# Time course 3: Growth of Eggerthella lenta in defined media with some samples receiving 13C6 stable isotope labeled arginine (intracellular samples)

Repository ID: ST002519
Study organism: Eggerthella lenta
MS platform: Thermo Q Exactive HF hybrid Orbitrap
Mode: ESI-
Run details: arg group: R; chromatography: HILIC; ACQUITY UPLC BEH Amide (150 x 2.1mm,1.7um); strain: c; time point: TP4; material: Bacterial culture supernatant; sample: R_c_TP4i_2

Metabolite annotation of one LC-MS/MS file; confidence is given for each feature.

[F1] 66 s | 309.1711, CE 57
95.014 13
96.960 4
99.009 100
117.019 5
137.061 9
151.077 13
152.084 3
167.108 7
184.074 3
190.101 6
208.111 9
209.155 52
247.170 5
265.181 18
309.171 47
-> Composition C17H25O5-; not identified further. (p = 1.00).
Peak formulas, by exact mass: 309.171: C17H25O5- precursor | 265.181: C16H25O3- | 247.170: C16H23O2- | 209.155: C13H21O2- | 167.108: C10H15O2- | 151.077: C9H11O2- | 137.061: C8H9O2- | 117.019: C4H5O4- | 99.009: C4H3O3- | 95.014: C5H3O2-

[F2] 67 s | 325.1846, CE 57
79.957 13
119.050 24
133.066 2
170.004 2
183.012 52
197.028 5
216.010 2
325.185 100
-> C18H29O3S-; most likely C18H30O3S as [M-H]-. No structure assigned. (p = 0.97).
Ranked candidates for C18H30O3S [M-H]-: 4-dodecan-3-ylbenzenesulfonic acid, CCCCCCCCCC(CC)c1ccc(S(=O)(=O)O)cc1, p=0.14 | 2-dodecan-3-ylbenzenesulfonic acid, CCCCCCCCCC(CC)c1ccccc1S(=O)(=O)O, p=0.05 | 4-dodecan-2-ylbenzenesulfonic acid, CCCCCCCCCCC(C)c1ccc(S(=O)(=O)O)cc1, p=0.05 | not listed, p=0.76
Peak formulas, by exact mass: 325.185: C18H29O3S- precursor | 197.028: C9H9O3S- | 183.012: C8H7O3S- | 119.050: C8H7O-

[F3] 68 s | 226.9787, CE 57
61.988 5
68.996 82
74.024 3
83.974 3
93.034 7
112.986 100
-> Composition C4HF6O4-; not identified further. (p = 0.95).
Peak formulas, by exact mass: 112.986: C2F3O2- | 68.996: CF3-

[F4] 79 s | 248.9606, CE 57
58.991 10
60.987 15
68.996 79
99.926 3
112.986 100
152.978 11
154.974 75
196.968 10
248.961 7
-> Composition C4F6NaO4-; not identified further. Another ion of the same compound would help confirm this. (p = 0.93).
Peak formulas, by exact mass: 248.961: C4F6NaO4- precursor | 154.974: C2F4NaO2- | 112.986: C2F3O2- | 68.996: CF3-

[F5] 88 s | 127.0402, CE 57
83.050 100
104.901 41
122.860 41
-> Composition C6H7O3-; not identified further. (p = 1.00).
Peak formulas, by exact mass: 83.050: C5H7O-

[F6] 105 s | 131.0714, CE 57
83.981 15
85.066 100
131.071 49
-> Composition C6H11O3-; not identified further. (p = 1.00).
Peak formulas, by exact mass: 131.071: C6H11O3- precursor | 85.066: C5H9O-

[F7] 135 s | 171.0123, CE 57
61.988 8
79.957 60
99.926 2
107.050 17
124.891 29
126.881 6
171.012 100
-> Composition C7H7O3S-; not identified further. (p = 1.00).
Peak formulas, by exact mass: 171.012: C7H7O3S- precursor | 107.050: C7H7O-

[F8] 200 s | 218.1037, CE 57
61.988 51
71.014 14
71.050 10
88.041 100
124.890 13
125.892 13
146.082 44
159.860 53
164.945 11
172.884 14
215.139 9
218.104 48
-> Composition C9H16NO5-; not identified further. (p = 1.00).
Peak formulas, by exact mass: 218.104: C9H16NO5- precursor | 146.082: C6H12NO3- | 88.041: C3H6NO2- | 71.050: C4H7O- | 71.014: C3H3O2-

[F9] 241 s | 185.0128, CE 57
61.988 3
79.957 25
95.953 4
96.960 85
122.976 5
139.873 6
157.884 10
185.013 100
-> C4H9O6S-; most likely C4H10O6S as [M-H]-. No structure assigned. Likely class: Organic sulfuric acids and derivatives. (p = 1.00).
Ranked candidates for C4H10O6S [M-H]-: 2-(2-hydroxyethoxy)ethyl hydrogen sulfate, O=S(=O)(O)OCCOCCO (in silico), p=0.20 | not listed, p=0.80
Peak formulas, by exact mass: 185.013: C4H9O6S- precursor | 122.976: C2H3O4S- | 96.960: HO4S-

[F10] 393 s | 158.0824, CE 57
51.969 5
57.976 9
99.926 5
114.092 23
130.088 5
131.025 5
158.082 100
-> C7H12NO3-; most likely C7H13NO3 as [M-H]-. No structure assigned. (p = 0.97).
Ranked candidates for C7H13NO3 [M-H]-: 3-amino-5-methyl-2-oxohexanoic acid, CC(C)CC(N)C(=O)C(=O)O, p=0.18 | 2-formamido-4-methylpentanoic acid, CC(C)CC(NC=O)C(=O)O, p=0.11 | 2-(2-methylbutylamino)-2-oxoacetic acid, CCC(C)CNC(=O)C(=O)O, p=0.06 | 2-formamido-3-methylpentanoic acid, CCC(C)C(NC=O)C(=O)O, p=0.06 | 3-amino-4-methyl-2-oxohexanoic acid, CCC(C)C(N)C(=O)C(=O)O, p=0.06 | not listed, p=0.53
Peak formulas, by exact mass: 158.082: C7H12NO3- precursor | 130.088: C6H12NO2- | 114.092: C6H12NO-

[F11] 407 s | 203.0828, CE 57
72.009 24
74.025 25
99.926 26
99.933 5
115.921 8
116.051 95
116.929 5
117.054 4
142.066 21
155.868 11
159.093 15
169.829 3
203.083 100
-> Level 3: C11H12N2O2 | [M-H]- | Tryptophan or isomer | c1cccc2[nH]cc(CC(N)C(=O)O)c12.
Peak formulas, by exact mass: 203.083: C11H11N2O2- precursor | 159.093: C10H11N2- | 142.066: C10H8N- | 116.051: C8H6N- | 74.025: C2H4NO2- | 72.009: C2H2NO2-

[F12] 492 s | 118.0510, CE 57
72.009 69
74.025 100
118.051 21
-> Best structure, with high confidence: threonine, CC(O)C(N)C(=O)O (C4H9NO3, [M-H]-). (p = 0.93).
Ranked candidates for C4H9NO3 [M-H]-: threonine, CC(O)C(N)C(=O)O, p=0.93 | not listed, p=0.07
Peak formulas, by exact mass: 118.051: C4H8NO3- precursor | 74.025: C2H4NO2- glycinate | 72.009: C2H2NO2-
